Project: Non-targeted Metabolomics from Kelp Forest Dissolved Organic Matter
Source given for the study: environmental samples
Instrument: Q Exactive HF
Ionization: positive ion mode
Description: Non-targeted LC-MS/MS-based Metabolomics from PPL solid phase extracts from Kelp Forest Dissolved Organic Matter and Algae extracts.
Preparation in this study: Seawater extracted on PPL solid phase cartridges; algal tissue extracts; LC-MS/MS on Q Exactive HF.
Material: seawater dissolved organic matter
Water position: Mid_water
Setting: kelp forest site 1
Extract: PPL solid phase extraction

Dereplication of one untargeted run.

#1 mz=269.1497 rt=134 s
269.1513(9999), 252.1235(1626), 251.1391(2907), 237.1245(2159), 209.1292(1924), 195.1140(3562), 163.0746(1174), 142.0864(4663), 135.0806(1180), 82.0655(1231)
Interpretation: Composition C13H21N2O4+; not identified further. Estimated probability 1.00.
Peaks: m/z 82.0655 C5H8N+; m/z 135.0806 C9H11O+; m/z 142.0864 C7H12NO2+; m/z 163.0746 C10H11O2+; m/z 195.1140 C10H15N2O2+; m/z 209.1292 C11H17N2O2+; m/z 237.1245 C12H17N2O3+; m/z 251.1391 C13H19N2O3+; m/z 252.1235 C13H18NO4+; m/z 269.1513 C13H21N2O4+ precursor
Possible structures for C13H17NO4 [M+NH4]+ (probability): Alibendol, C=CCc1cc(OC)c(O)c(C(=O)NCCO)c1 (0.16); none of these (0.84)

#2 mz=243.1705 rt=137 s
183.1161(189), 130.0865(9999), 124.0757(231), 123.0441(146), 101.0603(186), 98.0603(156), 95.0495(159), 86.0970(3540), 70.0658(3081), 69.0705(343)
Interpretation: C12H23N2O3+; most likely C12H22N2O3 as [M+H]+. No structure assigned. Likely class: Carboxylic acids and derivatives. Estimated probability 0.97.
Peaks: m/z 70.0658 C4H8N+; m/z 86.0970 C5H12N+; m/z 130.0865 C6H12NO2+

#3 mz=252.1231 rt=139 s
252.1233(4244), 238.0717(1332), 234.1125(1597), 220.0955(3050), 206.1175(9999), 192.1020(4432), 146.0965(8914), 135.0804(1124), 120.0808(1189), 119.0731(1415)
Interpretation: C13H18NO4+; most likely C13H17NO4 as [M+H]+. No structure assigned. Likely class: Carboxylic acids and derivatives. Estimated probability 0.98.
Peaks: m/z 119.0731 C8H9N+•; m/z 120.0808 C8H10N+; m/z 135.0804 C9H11O+; m/z 146.0965 C10H12N+; m/z 192.1020 C11H14NO2+; m/z 206.1175 C12H16NO2+; m/z 234.1125 C13H16NO3+; m/z 252.1233 C13H18NO4+ precursor
